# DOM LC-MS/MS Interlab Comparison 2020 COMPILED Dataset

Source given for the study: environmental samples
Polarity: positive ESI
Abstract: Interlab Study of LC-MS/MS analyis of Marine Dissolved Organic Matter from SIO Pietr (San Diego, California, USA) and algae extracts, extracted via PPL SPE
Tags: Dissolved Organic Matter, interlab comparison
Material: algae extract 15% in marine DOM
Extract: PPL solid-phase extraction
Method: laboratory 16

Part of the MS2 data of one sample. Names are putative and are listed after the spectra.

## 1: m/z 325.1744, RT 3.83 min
MAJOR (>30%): 136.0751 [C8H10NO+], 325.1764 [precursor], 153.1015 [C8H13N2O+], 179.0694 [C10H11O3+], 196.0960 [C10H14NO3+], 278.1372 [C15H20NO4+]
MODERATE (10-30%): 137.0592 [C8H9O2+], 218.1164 [C13H16NO2+], 307.1267, 84.0439 [C4H6NO+], 250.1422 [C14H20NO3+], 155.0695 [C8H11O3+], 124.0752 [C7H10NO+]
MINOR (<10%): 307.1646 [C16H23N2O4+], 279.1324 [C14H19N2O4+], 308.1118, 173.0950 [C12H13O+], 190.1217 [C12H16NO+]
## 2: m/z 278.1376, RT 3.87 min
MAJOR (>30%): 278.1378 [precursor]
MODERATE (10-30%): 260.1275 [C15H18NO3+]
MINOR (<10%): 260.0914, 218.1159 [C13H16NO2+], 232.1317 [C14H18NO2+], 234.1472 [C14H20NO2+], 112.0751 [C6H10NO+], 232.0952 [C13H14NO3+], 246.1083, 246.0728, 124.0752 [C7H10NO+], 214.1212 [C14H16NO+], 214.0854 [C13H12NO2+], 242.1164 [C15H16NO2+], 174.0904 [C11H12NO+], 204.1001, 218.0788, 86.0961 [C5H12N+]
## 3: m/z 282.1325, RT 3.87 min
MAJOR (>30%): 282.1323 [precursor], 264.1211 [C14H18NO4+]
MODERATE (10-30%): 204.1008 [C12H14NO2+], 236.1267 [C13H18NO3+], 232.0955 [C13H14NO3+], 250.1052
MINOR (<10%): 208.1321 [C12H18NO2+], 176.1058 [C11H14NO+], 264.0854, 80.0492 [C5H6N+], 194.1169 [C11H16NO2+], 222.1478, 120.0801 [C8H10N+], 236.0911 [C12H14NO4+], 211.0707, 222.1099, 86.0959 [C5H12N+], 98.0596 [C5H8NO+]
## 4: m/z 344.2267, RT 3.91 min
MAJOR (>30%): 89.0592 [C4H9O2+ from *CCOCCO], 133.0853 [C6H13O3+ from *CCOCCOCCO]
MODERATE (10-30%): 327.1991 [C14H31O8+], 70.0649, 177.1114 [C8H17O4+ from *CCOCCOCCOCCO], 86.0960
MINOR (<10%): 231.1333, 84.0440, 72.0805, 116.0701, 84.0803, 326.1629, 114.0911, 326.1191
## 5: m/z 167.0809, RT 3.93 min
MAJOR (>30%): 135.0546 [C7H7N2O+]
MODERATE (10-30%): 107.0599 [C6H7N2+], 167.0809 [precursor]
MINOR (<10%): 108.0677, 107.0849, 121.1006, 93.0694 [C7H9+]
## 6: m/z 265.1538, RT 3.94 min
MAJOR (>30%): 265.1545 [precursor], 72.0805 [C4H10N+], 247.1434 [C14H19N2O2+]
MODERATE (10-30%): 247.1074
MINOR (<10%): 233.0918, 219.1510, 220.0957 [C12H14NO3+], 86.0960 [C5H12N+], 219.1126 [C12H15N2O2+], 176.1061 [C11H14NO+], 233.1279 [C13H17N2O2+], 248.1264 [C14H18NO3+], 229.1357, 205.1004, 173.0949 [C12H13O+], 201.0890, 124.0754 [C7H10NO+], 163.0748 [C10H11O2+]
## 7: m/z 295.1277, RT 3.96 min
MAJOR (>30%): 295.1278 [precursor], 120.0802 [C8H10N+], 136.0612, 250.1426, 166.0855 [C9H12NO2+], 162.0402 [C5H8NO5+]
MODERATE (10-30%): 277.1169 [C14H17N2O4+], 134.0806 [C5H12NO3+], 221.0919 [C11H13N2O3+], 84.0440 [C4H6NO+], 278.1374, 235.1082 [C12H15N2O3+]
MINOR (<10%): 278.1017 [C14H16NO5+], 251.1379 [C13H19N2O3+], 232.0958 [C13H14NO3+], 277.1533, 177.1023 [C10H13N2O+], 263.1035
## 8: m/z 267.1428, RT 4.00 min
MAJOR (>30%): 117.0540 [C5H9O3+], 59.0491 [C3H7O+]
MODERATE (10-30%): 89.0592 [C4H9O2+], 133.0853 [C6H13O3+]
MINOR (<10%): 249.1254, 87.0436 [C4H7O2+]
## 9: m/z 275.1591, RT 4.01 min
MAJOR (>30%): 86.0960 [C5H12N+], 132.1013 [C6H14NO2+], 84.0440 [C4H6NO+], 72.0805, 144.0648 [C6H10NO3+]
MODERATE (10-30%): 258.1324 [C12H20NO5+], 198.1115 [C10H16NO3+], 162.0753
MINOR (<10%): 275.1609 [precursor], 116.0701 [C5H10NO2+], 243.0757, 102.0545 [C4H8NO2+], 212.1266 [C11H18NO3+]
## 10: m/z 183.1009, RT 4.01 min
MAJOR (>30%): 99.0435 [C5H7O2+], 125.0591 [C7H9O2+], 123.0798 [C8H11O+], 165.0902 [C10H13O2+], 137.0954 [C9H13O+], 183.1009 [precursor], 97.0643 [C6H9O+], 95.0850 [C7H11+], 93.0694 [C7H9+]
MODERATE (10-30%): 155.1058 [C9H15O2+], 147.0797 [C10H11O+], 119.0849 [C9H11+], 71.0489 [C4H7O+], 81.0694 [C6H9+], 127.0747 [C7H11O2+], 109.1006 [C8H13+], 155.9739, 141.0902 [C8H13O2+]
## 11: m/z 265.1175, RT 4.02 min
MAJOR (>30%): 265.1169 [precursor]
MODERATE (10-30%): 247.1062 [C13H15N2O3+]
MINOR (<10%): 247.1442, 206.1161 [C12H16NO2+], 178.1217 [C11H16NO+], 72.0805 [C4H10N+], 248.1358, 233.1270, 233.0925 [C12H13N2O3+], 166.1217 [C10H16NO+], 164.1062 [C10H14NO+], 204.1010 [C12H14NO2+], 86.0959 [C5H12N+], 60.0556, 146.0595 [C9H8NO+], 159.0798 [C11H11O+], 230.1141, 162.0903 [C10H12NO+]
## 12: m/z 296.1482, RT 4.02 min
MAJOR (>30%): 296.1483 [precursor]
MODERATE (10-30%): 250.1423 [C14H20NO3+], 165.0901 [C10H13O2+], 149.0954 [C10H13O+]
MINOR (<10%): 208.1323 [C12H18NO2+], 192.1007 [C11H14NO2+], 238.1058 [C12H16NO4+], 74.0233 [C2H4NO2+], 191.1054 [C12H15O2+], 278.1017, 278.1378 [C15H20NO4+], 254.1375 [C13H20NO4+], 190.1218 [C12H16NO+], 250.1044, 222.1114 [C12H16NO3+], 111.0796 [C7H11O+], 160.0745 [C10H10NO+], 132.0799 [C9H10N+]

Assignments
1 (325.1744): The ion is C16H25N2O5+.
2 (278.1376): The ion is C15H20NO4+. May be an in-source fragment of 1.
3 (282.1325): Likely formula C14H19NO5 ([M+H]+, ion C14H20NO5+).
4 (344.2267): [M+NH4]+ of C14H30O8: heptaethylene glycol, OCCOCCOCCOCCOCCOCCOCCO. Class: Organooxygen compounds.
Candidates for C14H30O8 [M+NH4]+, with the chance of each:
  heptaethylene glycol, OCCOCCOCCOCCOCCOCCOCCO 0.90
  not listed 0.10
5 (167.0809): Likely formula C8H10N2O2 ([M+H]+, ion C8H11N2O2+).
6 (265.1538): The ion is C14H21N2O3+.
7 (295.1277): Likely formula C14H18N2O5 ([M+H]+, ion C14H19N2O5+).
8 (267.1428): Likely formula C11H22O7 ([M+H]+, ion C11H23O7+). Class: Carboxylic acids and derivatives.
Candidates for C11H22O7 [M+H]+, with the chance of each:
  COC(=O)COCCOCCOCCOCCO 0.22
  not listed 0.78
9 (275.1591): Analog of gamma-Glutamylleucine (CC(C)CC(N=C(O)CCC(N)C(=O)O)C(=O)O); mass difference +14.0157, +CH2. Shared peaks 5, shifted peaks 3. Ion C12H23N2O5+, neutral C12H22N2O5. Reads as one more CH2 (methylated form or homolog). The formula is firmer than the structure.
10 (183.1009): The ion is C10H15O3+.
11 (265.1175): The ion is C13H17N2O4+.
12 (296.1482): Likely formula C15H21NO5 ([M+H]+, ion C15H22NO5+).
